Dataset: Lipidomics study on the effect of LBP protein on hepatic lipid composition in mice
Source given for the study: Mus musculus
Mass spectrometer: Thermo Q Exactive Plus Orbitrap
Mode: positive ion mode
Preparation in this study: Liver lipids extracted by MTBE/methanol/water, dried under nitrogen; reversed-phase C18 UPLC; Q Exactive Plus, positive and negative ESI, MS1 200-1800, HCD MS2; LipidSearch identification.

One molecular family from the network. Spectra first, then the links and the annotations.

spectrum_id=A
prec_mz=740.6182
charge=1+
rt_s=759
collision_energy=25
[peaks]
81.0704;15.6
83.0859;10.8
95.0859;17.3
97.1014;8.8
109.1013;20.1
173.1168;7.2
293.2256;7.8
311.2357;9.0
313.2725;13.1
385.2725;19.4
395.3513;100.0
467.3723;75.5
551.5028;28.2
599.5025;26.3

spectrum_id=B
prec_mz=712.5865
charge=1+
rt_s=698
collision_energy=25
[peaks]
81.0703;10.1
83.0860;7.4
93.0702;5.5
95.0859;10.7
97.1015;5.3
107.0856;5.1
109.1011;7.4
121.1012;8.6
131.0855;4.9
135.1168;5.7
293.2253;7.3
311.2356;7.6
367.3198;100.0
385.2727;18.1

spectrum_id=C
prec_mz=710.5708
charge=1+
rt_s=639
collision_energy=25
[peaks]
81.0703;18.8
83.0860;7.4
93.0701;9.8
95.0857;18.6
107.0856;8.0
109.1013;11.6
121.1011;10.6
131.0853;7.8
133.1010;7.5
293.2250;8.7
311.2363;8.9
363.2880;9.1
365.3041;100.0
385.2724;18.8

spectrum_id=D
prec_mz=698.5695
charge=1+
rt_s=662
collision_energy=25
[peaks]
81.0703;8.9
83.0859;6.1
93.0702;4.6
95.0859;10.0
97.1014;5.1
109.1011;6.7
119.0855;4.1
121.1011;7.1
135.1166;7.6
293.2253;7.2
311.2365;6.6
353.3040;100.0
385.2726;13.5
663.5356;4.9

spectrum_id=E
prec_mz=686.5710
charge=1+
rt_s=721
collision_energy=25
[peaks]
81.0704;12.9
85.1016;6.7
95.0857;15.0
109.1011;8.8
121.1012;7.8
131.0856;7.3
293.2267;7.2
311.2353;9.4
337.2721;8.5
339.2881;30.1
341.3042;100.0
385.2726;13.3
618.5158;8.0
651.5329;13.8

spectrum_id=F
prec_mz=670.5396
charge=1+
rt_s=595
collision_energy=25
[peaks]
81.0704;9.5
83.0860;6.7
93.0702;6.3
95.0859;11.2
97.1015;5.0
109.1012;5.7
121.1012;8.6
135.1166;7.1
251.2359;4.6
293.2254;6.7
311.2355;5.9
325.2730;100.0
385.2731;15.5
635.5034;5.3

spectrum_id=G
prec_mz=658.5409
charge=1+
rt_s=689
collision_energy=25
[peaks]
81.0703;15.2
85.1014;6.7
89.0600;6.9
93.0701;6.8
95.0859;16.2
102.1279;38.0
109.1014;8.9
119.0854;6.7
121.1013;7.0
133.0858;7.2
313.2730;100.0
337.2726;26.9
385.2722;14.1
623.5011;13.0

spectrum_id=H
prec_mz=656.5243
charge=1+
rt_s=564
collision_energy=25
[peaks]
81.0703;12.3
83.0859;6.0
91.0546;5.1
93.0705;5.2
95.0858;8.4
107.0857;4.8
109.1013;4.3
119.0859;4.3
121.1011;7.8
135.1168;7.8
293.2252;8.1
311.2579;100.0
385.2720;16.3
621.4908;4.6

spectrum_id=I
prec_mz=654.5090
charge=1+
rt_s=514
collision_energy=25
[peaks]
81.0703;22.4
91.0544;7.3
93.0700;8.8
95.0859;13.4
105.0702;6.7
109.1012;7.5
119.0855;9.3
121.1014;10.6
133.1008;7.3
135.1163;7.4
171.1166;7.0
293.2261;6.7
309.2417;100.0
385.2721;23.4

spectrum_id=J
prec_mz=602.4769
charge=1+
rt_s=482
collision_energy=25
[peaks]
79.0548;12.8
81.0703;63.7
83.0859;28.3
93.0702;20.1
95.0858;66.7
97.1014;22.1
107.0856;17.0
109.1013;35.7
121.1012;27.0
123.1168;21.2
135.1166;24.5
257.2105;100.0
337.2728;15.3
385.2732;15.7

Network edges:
D - F: 28.0299 (+C2H4)
B - F: 42.0469 (+C3H6)
F - H: 14.0153 (+CH2)
C - F: 40.0312 (+C3H4)
E - F: 16.0315 (+CH4)
F - G: 11.9987 (+C)
F - J: 68.0627 (+C5H8)
A - F: 70.0786 (+C5H10)
D - I: 44.0605 (+C3H8)

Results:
F: DG 17:1_22:6, C42H68O5, [M+NH4]+; diacylglycerol by its class-specific fragments.
D: DG 19:1_22:6, C44H72O5, [M+NH4]+; diacylglycerol by its class-specific fragments.
B: Lipid: DG 20:1_22:6 (C45H74O5, [M+NH4]+). Double-bond positions are not determined.
H: Fragments are those of a diacylglycerol. Mass fits DG 16:1_22:6, C41H66O5, as [M+NH4]+.
C: Likely formula C45H72O5 ([M+NH4]+, ion C45H76NO5+).
E: Lipid: DG 40:6 (C43H72O5, [M+NH4]+).
G: Ion formula C41H72NO5+; adduct and structure open. Class: Glycerolipids.
J: diacylglycerol; DG 12:0_22:6; C37H60O5; [M+NH4]+.
A: Lipid: DG 22:1_22:6 (C47H78O5, [M+NH4]+).
I: Likely formula C41H64O5 ([M+NH4]+, ion C41H68NO5+).
